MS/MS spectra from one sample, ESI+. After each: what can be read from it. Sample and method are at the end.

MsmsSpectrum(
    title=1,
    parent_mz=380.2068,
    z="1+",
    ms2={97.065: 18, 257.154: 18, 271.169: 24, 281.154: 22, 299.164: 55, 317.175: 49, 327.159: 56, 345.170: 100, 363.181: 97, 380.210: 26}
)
Ion C20H30NO6+, likely [M+NH4]+ of C20H26O6; structure open. RT = 7.3 min.
Peak formulas, by exact mass: 97.065 C6H9O+; 257.154 C17H21O2+; 271.169 C18H23O2+; 281.154 C19H21O2+ (loss of CH9NO4); 299.164 C19H23O3+ (loss of CH7NO3); 317.175 C19H25O4+ (loss of CH5NO2); 327.159 C20H23O4+ (loss of 2 H2O + NH3); 345.170 C20H25O5+ (loss of H2O + NH3); 363.181 C20H27O6+ (loss of NH3); 380.210 C20H30NO6+ precursor

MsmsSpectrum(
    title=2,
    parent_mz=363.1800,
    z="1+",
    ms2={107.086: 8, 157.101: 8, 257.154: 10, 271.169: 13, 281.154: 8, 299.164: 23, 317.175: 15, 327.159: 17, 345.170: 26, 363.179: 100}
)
The ion is C20H27O6+. RT = 7.3 min.
Peak formulas, by exact mass: 107.086 C8H11+; 157.101 C12H13+; 257.154 C17H21O2+; 271.169 C18H23O2+ (loss of C2H4O4); 281.154 C19H21O2+ (loss of CH6O4); 299.164 C19H23O3+ (loss of CH2O2 + H2O); 317.175 C19H25O4+ (loss of CH2O2); 327.159 C20H23O4+ (loss of 2 H2O); 345.170 C20H25O5+ (loss of H2O); 363.179 C20H27O6+ precursor

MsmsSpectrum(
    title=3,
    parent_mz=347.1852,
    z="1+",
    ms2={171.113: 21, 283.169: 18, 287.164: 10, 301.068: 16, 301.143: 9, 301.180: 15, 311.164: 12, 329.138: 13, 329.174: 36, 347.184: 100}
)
The ion is C20H27O5+. RT = 7.3 min.
Peak formulas, by exact mass: 283.169 C19H23O2+ (loss of CH2O2 + H2O); 287.164 C18H23O3+ (loss of C2H4O2); 301.143 C18H21O4+ (loss of C2H6O); 301.180 C19H25O3+ (loss of CH2O2); 311.164 C20H23O3+ (loss of 2 H2O); 329.174 C20H25O4+ (loss of H2O); 347.184 C20H27O5+ precursor

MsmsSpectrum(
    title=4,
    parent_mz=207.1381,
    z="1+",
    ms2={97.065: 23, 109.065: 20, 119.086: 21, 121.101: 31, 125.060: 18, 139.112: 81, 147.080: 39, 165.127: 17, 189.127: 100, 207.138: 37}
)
Ion C13H19O2+, likely [M+H]+ of C13H18O2; structure open. RT = 7.3 min.
Peak formulas, by exact mass: 97.065 C6H9O+; 109.065 C7H9O+ (loss of C6H10O); 119.086 C9H11+ (loss of C4H8O2); 121.101 C9H13+ (loss of C4H6O2); 125.060 C7H9O2+ (loss of C6H10); 139.112 C9H15O+ (loss of C4H4O); 147.080 C10H11O+ (loss of C3H8O); 165.127 C11H17O+ (loss of C2H2O); 189.127 C13H17O+ (loss of H2O); 207.138 C13H19O2+ precursor

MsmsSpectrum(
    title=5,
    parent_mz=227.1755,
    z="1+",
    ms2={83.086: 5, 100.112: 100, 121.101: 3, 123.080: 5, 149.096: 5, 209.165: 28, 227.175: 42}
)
The ion is C12H23N2O2+. RT = 7.3 min.
Peak formulas, by exact mass: 83.086 C6H11+; 100.112 C6H14N+; 149.096 C10H13O+ (loss of C2H10N2O); 209.165 C12H21N2O+ (loss of H2O); 227.175 C12H23N2O2+ precursor

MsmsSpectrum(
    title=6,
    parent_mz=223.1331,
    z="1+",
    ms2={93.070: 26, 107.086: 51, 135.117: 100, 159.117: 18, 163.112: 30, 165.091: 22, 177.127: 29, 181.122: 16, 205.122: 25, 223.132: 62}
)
Ion C13H19O3+, likely [M+H]+ of C13H18O3; structure open. RT = 7.3 min.
Peak formulas, by exact mass: 93.070 C7H9+; 107.086 C8H11+; 135.117 C10H15+ (loss of C3H4O3); 159.117 C12H15+ (loss of CH2O2 + H2O); 163.112 C11H15O+ (loss of C2H4O2); 165.091 C10H13O2+ (loss of C3H6O); 177.127 C12H17O+ (loss of CH2O2); 181.122 C11H17O2+ (loss of C2H2O); 205.122 C13H17O2+ (loss of H2O); 223.132 C13H19O3+ precursor

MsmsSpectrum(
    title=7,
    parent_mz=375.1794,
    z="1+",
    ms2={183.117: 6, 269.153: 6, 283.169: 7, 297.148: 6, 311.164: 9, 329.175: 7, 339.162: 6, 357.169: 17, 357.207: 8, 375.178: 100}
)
The ion is C21H27O6+. RT = 7.3 min.
Peak formulas, by exact mass: 183.117 C14H15+; 269.153 C18H21O2+; 283.169 C19H23O2+ (loss of C2H4O4); 297.148 C19H21O3+ (loss of C2H6O3); 311.164 C20H23O3+ (loss of CH2O2 + H2O); 329.175 C20H25O4+ (loss of CH2O2); 357.169 C21H25O5+ (loss of H2O); 375.178 C21H27O6+ precursor

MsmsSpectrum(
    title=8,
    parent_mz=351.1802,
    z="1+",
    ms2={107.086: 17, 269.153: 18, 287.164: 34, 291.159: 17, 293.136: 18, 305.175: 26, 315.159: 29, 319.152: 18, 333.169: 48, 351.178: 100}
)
Ion C19H27O6+, likely [M+H]+ of C19H26O6; structure open. RT = 7.3 min.
Peak formulas, by exact mass: 107.086 C8H11+; 269.153 C18H21O2+ (loss of CH6O4); 287.164 C18H23O3+ (loss of CH2O2 + H2O); 291.159 C17H23O4+ (loss of C2H4O2); 305.175 C18H25O4+ (loss of CH2O2); 315.159 C19H23O4+ (loss of 2 H2O); 333.169 C19H25O5+ (loss of H2O); 351.178 C19H27O6+ precursor

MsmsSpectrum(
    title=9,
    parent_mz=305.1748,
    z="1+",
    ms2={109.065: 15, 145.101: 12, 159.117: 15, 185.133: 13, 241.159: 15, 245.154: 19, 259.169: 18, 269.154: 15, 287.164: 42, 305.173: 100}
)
The ion is C18H25O4+. RT = 7.3 min.
Peak formulas, by exact mass: 109.065 C7H9O+; 145.101 C11H13+; 159.117 C12H15+; 185.133 C14H17+; 241.159 C17H21O+ (loss of CH2O2 + H2O); 245.154 C16H21O2+ (loss of C2H4O2); 259.169 C17H23O2+ (loss of CH2O2); 269.154 C18H21O2+ (loss of 2 H2O); 287.164 C18H23O3+ (loss of H2O); 305.173 C18H25O4+ precursor

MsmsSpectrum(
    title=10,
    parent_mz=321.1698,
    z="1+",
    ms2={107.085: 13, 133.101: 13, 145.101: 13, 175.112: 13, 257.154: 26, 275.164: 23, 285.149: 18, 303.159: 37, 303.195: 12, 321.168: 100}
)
Ion C18H25O5+, likely [M+H]+ of C18H24O5; structure open. RT = 7.4 min.
Peak formulas, by exact mass: 107.085 C8H11+; 133.101 C10H13+; 145.101 C11H13+; 175.112 C12H15O+; 257.154 C17H21O2+ (loss of CH2O2 + H2O); 275.164 C17H23O3+ (loss of CH2O2); 285.149 C18H21O3+ (loss of 2 H2O); 303.159 C18H23O4+ (loss of H2O); 321.168 C18H25O5+ precursor

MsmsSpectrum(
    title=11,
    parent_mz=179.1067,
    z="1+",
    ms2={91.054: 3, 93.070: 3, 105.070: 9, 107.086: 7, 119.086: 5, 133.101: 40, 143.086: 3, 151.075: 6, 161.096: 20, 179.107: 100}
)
The ion is C11H15O2+. RT = 7.4 min.
Peak formulas, by exact mass: 91.054 C7H7+ (loss of C4H8O2); 93.070 C7H9+ (loss of C4H6O2); 105.070 C8H9+ (loss of C3H6O2); 107.086 C8H11+ (loss of C3H4O2); 119.086 C9H11+ (loss of C2H4O2); 133.101 C10H13+ (loss of CH2O2); 143.086 C11H11+ (loss of 2 H2O); 151.075 C9H11O2+ (loss of C2H4); 161.096 C11H13O+ (loss of H2O); 179.107 C11H15O2+ precursor

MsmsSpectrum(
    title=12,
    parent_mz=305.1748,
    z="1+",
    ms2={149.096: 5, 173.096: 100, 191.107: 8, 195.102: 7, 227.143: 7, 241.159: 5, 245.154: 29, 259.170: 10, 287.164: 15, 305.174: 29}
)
The ion is C18H25O4+. RT = 7.4 min.
Peak formulas, by exact mass: 149.096 C10H13O+; 173.096 C12H13O+; 191.107 C12H15O2+; 195.102 C11H15O3+; 227.143 C16H19O+ (loss of C2H6O3); 241.159 C17H21O+ (loss of CH2O2 + H2O); 245.154 C16H21O2+ (loss of C2H4O2); 259.170 C17H23O2+ (loss of CH2O2); 287.164 C18H23O3+ (loss of H2O); 305.174 C18H25O4+ precursor

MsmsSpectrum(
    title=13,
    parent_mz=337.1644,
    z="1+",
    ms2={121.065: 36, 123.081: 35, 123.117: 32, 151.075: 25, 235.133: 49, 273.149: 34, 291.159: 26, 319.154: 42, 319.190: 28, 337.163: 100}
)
The ion is C18H25O6+. RT = 7.4 min.
Peak formulas, by exact mass: 121.065 C8H9O+; 123.117 C9H15+; 151.075 C9H11O2+; 235.133 C14H19O3+; 273.149 C17H21O3+ (loss of CH2O2 + H2O); 291.159 C17H23O4+ (loss of CH2O2); 319.154 C18H23O5+ (loss of H2O); 337.163 C18H25O6+ precursor

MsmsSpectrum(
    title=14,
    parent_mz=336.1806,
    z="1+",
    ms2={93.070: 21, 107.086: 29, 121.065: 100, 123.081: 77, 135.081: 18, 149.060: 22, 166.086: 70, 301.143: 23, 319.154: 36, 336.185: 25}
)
The ion is C18H26NO5+. RT = 7.5 min.
Peak formulas, by exact mass: 93.070 C7H9+; 107.086 C8H11+; 121.065 C8H9O+; 135.081 C9H11O+; 149.060 C9H9O2+; 166.086 C9H12NO2+; 301.143 C18H21O4+ (loss of H2O + NH3); 319.154 C18H23O5+ (loss of NH3)

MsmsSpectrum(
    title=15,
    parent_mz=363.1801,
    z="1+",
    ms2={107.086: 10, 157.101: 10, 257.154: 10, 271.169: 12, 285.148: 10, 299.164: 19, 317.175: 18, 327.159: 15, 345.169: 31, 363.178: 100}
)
Ion C20H27O6+, likely [M+H]+ of C20H26O6; structure open. RT = 7.5 min.
Peak formulas, by exact mass: 107.086 C8H11+; 157.101 C12H13+; 257.154 C17H21O2+; 271.169 C18H23O2+ (loss of C2H4O4); 285.148 C18H21O3+ (loss of C2H6O3); 299.164 C19H23O3+ (loss of CH2O2 + H2O); 317.175 C19H25O4+ (loss of CH2O2); 327.159 C20H23O4+ (loss of 2 H2O); 345.169 C20H25O5+ (loss of H2O); 363.178 C20H27O6+ precursor

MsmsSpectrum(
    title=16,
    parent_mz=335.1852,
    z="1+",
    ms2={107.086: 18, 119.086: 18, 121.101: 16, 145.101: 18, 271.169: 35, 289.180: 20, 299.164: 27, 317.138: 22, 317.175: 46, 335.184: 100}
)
The ion is C19H27O5+. RT = 7.5 min.
Peak formulas, by exact mass: 107.086 C8H11+; 119.086 C9H11+; 121.101 C9H13+; 145.101 C11H13+; 271.169 C18H23O2+ (loss of CH2O2 + H2O); 289.180 C18H25O3+ (loss of CH2O2); 299.164 C19H23O3+ (loss of 2 H2O); 317.175 C19H25O4+ (loss of H2O); 335.184 C19H27O5+ precursor

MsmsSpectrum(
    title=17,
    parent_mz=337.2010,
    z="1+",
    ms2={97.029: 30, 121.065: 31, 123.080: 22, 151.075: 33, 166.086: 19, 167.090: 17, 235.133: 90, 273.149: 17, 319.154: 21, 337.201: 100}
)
The ion is C19H29O5+. RT = 7.5 min.
Peak formulas, by exact mass: 97.029 C5H5O2+; 121.065 C8H9O+; 151.075 C9H11O2+; 235.133 C14H19O3+; 273.149 C17H21O3+ (loss of C2H8O2); 337.201 C19H29O5+ precursor

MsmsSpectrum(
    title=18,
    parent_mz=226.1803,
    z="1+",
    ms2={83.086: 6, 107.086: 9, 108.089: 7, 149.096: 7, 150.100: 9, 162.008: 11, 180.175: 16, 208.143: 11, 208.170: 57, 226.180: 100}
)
The ion is C13H24NO2+. RT = 7.5 min.
Peak formulas, by exact mass: 83.086 C6H11+; 107.086 C8H11+; 149.096 C10H13O+ (loss of C3H11NO); 180.175 C12H22N+ (loss of CH2O2); 208.170 C13H22NO+ (loss of H2O); 226.180 C13H24NO2+ precursor

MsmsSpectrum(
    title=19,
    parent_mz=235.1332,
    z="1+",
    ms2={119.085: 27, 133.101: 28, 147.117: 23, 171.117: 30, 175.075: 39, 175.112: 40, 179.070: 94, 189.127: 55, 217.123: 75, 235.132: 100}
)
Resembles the [M+H]+ spectrum of Terrecyclic Acid (C=C1C(=O)CC2C3CCC(C(=O)O)C12CC3(C)C, m/z 249.1485); the precursor differs by -CH2. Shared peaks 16, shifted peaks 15. So [M+H]+ of C14H18O3. The formula is firmer than the structure. Possibly an in-source product of scan 17. RT = 7.5 min.
Peak formulas, by exact mass: 119.085 C9H11+; 133.101 C10H13+; 147.117 C11H15+ (loss of C3H4O3); 171.117 C13H15+ (loss of CH2O2 + H2O); 175.075 C11H11O2+ (loss of C3H8O); 175.112 C12H15O+ (loss of C2H4O2); 179.070 C10H11O3+ (loss of C4H8); 189.127 C13H17O+ (loss of CH2O2); 217.123 C14H17O2+ (loss of H2O); 235.132 C14H19O3+ precursor

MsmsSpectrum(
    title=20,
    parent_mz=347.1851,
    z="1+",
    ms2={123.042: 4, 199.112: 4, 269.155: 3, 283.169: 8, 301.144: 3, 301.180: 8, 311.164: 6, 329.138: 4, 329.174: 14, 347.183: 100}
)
The ion is C20H27O5+. RT = 7.5 min.
Peak formulas, by exact mass: 199.112 C14H15O+; 269.155 C18H21O2+ (loss of C2H6O3); 283.169 C19H23O2+ (loss of CH2O2 + H2O); 301.144 C18H21O4+ (loss of C2H6O); 301.180 C19H25O3+ (loss of CH2O2); 311.164 C20H23O3+ (loss of 2 H2O); 329.174 C20H25O4+ (loss of H2O); 347.183 C20H27O5+ precursor

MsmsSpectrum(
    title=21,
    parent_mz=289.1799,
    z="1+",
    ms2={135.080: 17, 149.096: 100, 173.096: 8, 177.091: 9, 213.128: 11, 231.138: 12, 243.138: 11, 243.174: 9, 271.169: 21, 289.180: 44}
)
The ion is C18H25O3+. RT = 7.5 min.
Peak formulas, by exact mass: 135.080 C9H11O+; 149.096 C10H13O+; 173.096 C12H13O+; 177.091 C11H13O2+; 213.128 C15H17O+ (loss of C3H8O2); 231.138 C15H19O2+ (loss of C3H6O); 243.138 C16H19O2+ (loss of C2H6O); 243.174 C17H23O+ (loss of CH2O2); 271.169 C18H23O2+ (loss of H2O); 289.180 C18H25O3+ precursor

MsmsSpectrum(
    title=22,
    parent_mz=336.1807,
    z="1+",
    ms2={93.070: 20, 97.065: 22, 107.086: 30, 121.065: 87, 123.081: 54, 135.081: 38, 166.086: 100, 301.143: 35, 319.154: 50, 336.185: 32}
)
The ion is C18H26NO5+. RT = 7.5 min.
Peak formulas, by exact mass: 93.070 C7H9+; 97.065 C6H9O+; 107.086 C8H11+; 121.065 C8H9O+; 135.081 C9H11O+; 166.086 C9H12NO2+; 301.143 C18H21O4+ (loss of H2O + NH3); 319.154 C18H23O5+ (loss of NH3)

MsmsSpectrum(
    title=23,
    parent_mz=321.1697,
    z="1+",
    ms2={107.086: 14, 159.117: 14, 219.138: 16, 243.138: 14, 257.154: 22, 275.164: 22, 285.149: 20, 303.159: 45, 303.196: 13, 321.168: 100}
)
Ion C18H25O5+, likely [M+H]+ of C18H24O5; structure open. RT = 7.6 min.
Peak formulas, by exact mass: 107.086 C8H11+; 159.117 C12H15+; 219.138 C14H19O2+; 243.138 C16H19O2+ (loss of C2H6O3); 257.154 C17H21O2+ (loss of CH2O2 + H2O); 275.164 C17H23O3+ (loss of CH2O2); 285.149 C18H21O3+ (loss of 2 H2O); 303.159 C18H23O4+ (loss of H2O); 321.168 C18H25O5+ precursor

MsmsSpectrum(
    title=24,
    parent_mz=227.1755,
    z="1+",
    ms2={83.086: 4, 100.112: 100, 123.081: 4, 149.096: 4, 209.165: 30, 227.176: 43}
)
The ion is C12H23N2O2+. RT = 7.6 min.
Peak formulas, by exact mass: 83.086 C6H11+; 100.112 C6H14N+; 209.165 C12H21N2O+ (loss of H2O); 227.176 C12H23N2O2+ precursor

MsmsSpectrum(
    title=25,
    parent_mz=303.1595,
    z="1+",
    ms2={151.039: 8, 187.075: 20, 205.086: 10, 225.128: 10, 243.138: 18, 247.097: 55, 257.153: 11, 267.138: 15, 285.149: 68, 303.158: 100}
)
The ion is C18H23O4+. RT = 7.6 min.
Peak formulas, by exact mass: 151.039 C8H7O3+; 187.075 C12H11O2+; 205.086 C12H13O3+ (loss of C6H10O); 225.128 C16H17O+ (loss of C2H6O3); 243.138 C16H19O2+ (loss of C2H4O2); 247.097 C14H15O4+ (loss of C4H8); 257.153 C17H21O2+ (loss of CH2O2); 267.138 C18H19O2+ (loss of 2 H2O); 285.149 C18H21O3+ (loss of H2O); 303.158 C18H23O4+ precursor

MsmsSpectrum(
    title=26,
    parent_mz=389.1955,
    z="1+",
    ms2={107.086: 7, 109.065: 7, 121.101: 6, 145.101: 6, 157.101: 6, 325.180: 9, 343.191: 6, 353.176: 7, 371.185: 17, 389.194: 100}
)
The ion is C22H29O6+. RT = 7.6 min.
Peak formulas, by exact mass: 107.086 C8H11+; 109.065 C7H9O+; 121.101 C9H13+; 145.101 C11H13+; 157.101 C12H13+; 325.180 C21H25O3+ (loss of CH2O2 + H2O); 343.191 C21H27O4+ (loss of CH2O2); 353.176 C22H25O4+ (loss of 2 H2O); 371.185 C22H27O5+ (loss of H2O); 389.194 C22H29O6+ precursor

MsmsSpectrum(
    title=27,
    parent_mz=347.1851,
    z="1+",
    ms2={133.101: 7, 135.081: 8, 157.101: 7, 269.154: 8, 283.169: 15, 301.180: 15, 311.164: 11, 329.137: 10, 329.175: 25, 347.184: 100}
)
The ion is C20H27O5+. RT = 7.6 min.
Peak formulas, by exact mass: 133.101 C10H13+; 135.081 C9H11O+; 157.101 C12H13+; 269.154 C18H21O2+ (loss of C2H6O3); 283.169 C19H23O2+ (loss of CH2O2 + H2O); 301.180 C19H25O3+ (loss of CH2O2); 311.164 C20H23O3+ (loss of 2 H2O); 329.175 C20H25O4+ (loss of H2O); 347.184 C20H27O5+ precursor

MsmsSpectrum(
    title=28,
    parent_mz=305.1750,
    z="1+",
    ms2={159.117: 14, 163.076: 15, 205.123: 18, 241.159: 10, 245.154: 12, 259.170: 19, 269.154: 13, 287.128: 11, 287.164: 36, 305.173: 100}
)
The ion is C18H25O4+. RT = 7.6 min.
Peak formulas, by exact mass: 159.117 C12H15+; 163.076 C10H11O2+; 205.123 C13H17O2+; 241.159 C17H21O+ (loss of CH2O2 + H2O); 245.154 C16H21O2+ (loss of C2H4O2); 259.170 C17H23O2+ (loss of CH2O2); 269.154 C18H21O2+ (loss of 2 H2O); 287.164 C18H23O3+ (loss of H2O); 305.173 C18H25O4+ precursor

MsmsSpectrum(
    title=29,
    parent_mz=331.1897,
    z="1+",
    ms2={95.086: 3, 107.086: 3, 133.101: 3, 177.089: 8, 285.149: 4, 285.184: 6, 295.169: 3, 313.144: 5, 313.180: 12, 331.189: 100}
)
The ion is C20H27O4+. RT = 7.7 min.
Peak formulas, by exact mass: 95.086 C7H11+; 107.086 C8H11+; 133.101 C10H13+; 285.149 C18H21O3+ (loss of C2H6O); 285.184 C19H25O2+ (loss of CH2O2); 295.169 C20H23O2+ (loss of 2 H2O); 313.180 C20H25O3+ (loss of H2O); 331.189 C20H27O4+ precursor

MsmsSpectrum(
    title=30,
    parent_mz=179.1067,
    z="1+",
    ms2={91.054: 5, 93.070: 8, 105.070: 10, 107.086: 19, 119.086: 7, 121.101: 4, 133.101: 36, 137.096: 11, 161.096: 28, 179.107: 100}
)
Ion C11H15O2+, likely [M+H]+ of C11H14O2; structure open. RT = 7.7 min.
Chance of each structure: 19% Loliolide, CC1(C)CC(O)CC2(C)OC(=O)C=C12 as [M+H-H2O]+; 4% 4a,7-dimethyl-6,8a-dihydro-5H-chromen-2-one, CC1=CC2OC(=O)C=CC2(C)CC1 as [M+H]+; 77% none of these
Peak formulas, by exact mass: 91.054 C7H7+ (loss of C4H8O2); 93.070 C7H9+ (loss of C4H6O2); 105.070 C8H9+ (loss of C3H6O2); 107.086 C8H11+ (loss of C3H4O2); 119.086 C9H11+ (loss of C2H4O2); 121.101 C9H13+ (loss of C2H2O2); 133.101 C10H13+ (loss of CH2O2); 137.096 C9H13O+ (loss of C2H2O); 161.096 C11H13O+ (loss of H2O); 179.107 C11H15O2+ precursor

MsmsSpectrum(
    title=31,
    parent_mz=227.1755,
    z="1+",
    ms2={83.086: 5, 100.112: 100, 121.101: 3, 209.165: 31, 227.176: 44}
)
The ion is C12H23N2O2+. RT = 7.7 min.
Peak formulas, by exact mass: 83.086 C6H11+; 100.112 C6H14N+; 209.165 C12H21N2O+ (loss of H2O); 227.176 C12H23N2O2+ precursor

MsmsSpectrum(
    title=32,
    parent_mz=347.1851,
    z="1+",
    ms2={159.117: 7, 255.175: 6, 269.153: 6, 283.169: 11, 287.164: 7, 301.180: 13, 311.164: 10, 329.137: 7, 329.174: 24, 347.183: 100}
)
The ion is C20H27O5+. RT = 7.7 min.
Peak formulas, by exact mass: 159.117 C12H15+; 255.175 C18H23O+ (loss of C2H4O4); 269.153 C18H21O2+ (loss of C2H6O3); 283.169 C19H23O2+ (loss of CH2O2 + H2O); 287.164 C18H23O3+ (loss of C2H4O2); 301.180 C19H25O3+ (loss of CH2O2); 311.164 C20H23O3+ (loss of 2 H2O); 329.174 C20H25O4+ (loss of H2O); 347.183 C20H27O5+ precursor

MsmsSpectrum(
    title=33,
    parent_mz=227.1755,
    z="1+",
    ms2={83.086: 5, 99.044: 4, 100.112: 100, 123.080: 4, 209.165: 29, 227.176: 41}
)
The ion is C12H23N2O2+. RT = 7.8 min.
Peak formulas, by exact mass: 83.086 C6H11+; 100.112 C6H14N+; 209.165 C12H21N2O+ (loss of H2O); 227.176 C12H23N2O2+ precursor

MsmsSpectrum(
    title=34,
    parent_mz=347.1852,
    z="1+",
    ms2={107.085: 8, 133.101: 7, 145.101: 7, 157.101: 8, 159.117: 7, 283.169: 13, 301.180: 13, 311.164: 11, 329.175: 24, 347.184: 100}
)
The ion is C20H27O5+. RT = 7.8 min.
Peak formulas, by exact mass: 107.085 C8H11+; 133.101 C10H13+; 145.101 C11H13+; 157.101 C12H13+; 159.117 C12H15+; 283.169 C19H23O2+ (loss of CH2O2 + H2O); 301.180 C19H25O3+ (loss of CH2O2); 311.164 C20H23O3+ (loss of 2 H2O); 329.175 C20H25O4+ (loss of H2O); 347.184 C20H27O5+ precursor

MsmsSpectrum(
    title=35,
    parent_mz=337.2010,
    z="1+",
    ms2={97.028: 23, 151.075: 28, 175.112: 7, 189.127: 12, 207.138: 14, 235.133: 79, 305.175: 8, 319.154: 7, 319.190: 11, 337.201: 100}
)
The ion is C19H29O5+. RT = 7.8 min.
Peak formulas, by exact mass: 97.028 C5H5O2+; 151.075 C9H11O2+; 175.112 C12H15O+; 189.127 C13H17O+; 207.138 C13H19O2+; 235.133 C14H19O3+; 305.175 C18H25O4+ (loss of CH4O); 319.190 C19H27O4+ (loss of H2O); 337.201 C19H29O5+ precursor

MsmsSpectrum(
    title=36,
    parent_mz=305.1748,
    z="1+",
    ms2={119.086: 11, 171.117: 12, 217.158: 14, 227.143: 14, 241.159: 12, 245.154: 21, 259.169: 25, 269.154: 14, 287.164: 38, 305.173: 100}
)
The ion is C18H25O4+. RT = 7.9 min.
Peak formulas, by exact mass: 119.086 C9H11+; 171.117 C13H15+; 217.158 C15H21O+ (loss of C3H4O3); 227.143 C16H19O+ (loss of C2H6O3); 241.159 C17H21O+ (loss of CH2O2 + H2O); 245.154 C16H21O2+ (loss of C2H4O2); 259.169 C17H23O2+ (loss of CH2O2); 269.154 C18H21O2+ (loss of 2 H2O); 287.164 C18H23O3+ (loss of H2O); 305.173 C18H25O4+ precursor

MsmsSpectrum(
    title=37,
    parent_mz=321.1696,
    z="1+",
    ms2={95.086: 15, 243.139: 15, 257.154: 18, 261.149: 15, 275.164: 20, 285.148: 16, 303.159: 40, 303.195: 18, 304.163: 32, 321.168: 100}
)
The ion is C18H25O5+. RT = 7.9 min.
Peak formulas, by exact mass: 95.086 C7H11+; 243.139 C16H19O2+ (loss of C2H6O3); 257.154 C17H21O2+ (loss of CH2O2 + H2O); 261.149 C16H21O3+ (loss of C2H4O2); 275.164 C17H23O3+ (loss of CH2O2); 285.148 C18H21O3+ (loss of 2 H2O); 303.159 C18H23O4+ (loss of H2O); 321.168 C18H25O5+ precursor

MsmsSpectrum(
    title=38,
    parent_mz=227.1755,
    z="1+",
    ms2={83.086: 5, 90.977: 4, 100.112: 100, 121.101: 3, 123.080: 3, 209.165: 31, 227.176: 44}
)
The ion is C12H23N2O2+. RT = 7.9 min.
Peak formulas, by exact mass: 83.086 C6H11+; 100.112 C6H14N+; 209.165 C12H21N2O+ (loss of H2O); 227.176 C12H23N2O2+ precursor

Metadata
Source given for the study: environmental samples
Instrument: Q Exactive
Preparation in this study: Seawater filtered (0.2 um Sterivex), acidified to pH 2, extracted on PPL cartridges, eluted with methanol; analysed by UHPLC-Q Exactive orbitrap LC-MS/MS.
Study design: Marine dissolved organic matter was extracted from seawater at Ocean Station Papa during the EXPORTS 2018 cruise. Dark bioassay incubations were sampled at initial and stationary phases to track changes in organic matter composition and bacterioplankton. The design compares initial and final time points within incubation experiments.
Material: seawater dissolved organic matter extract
Setting: dark incubation experiment
Extract: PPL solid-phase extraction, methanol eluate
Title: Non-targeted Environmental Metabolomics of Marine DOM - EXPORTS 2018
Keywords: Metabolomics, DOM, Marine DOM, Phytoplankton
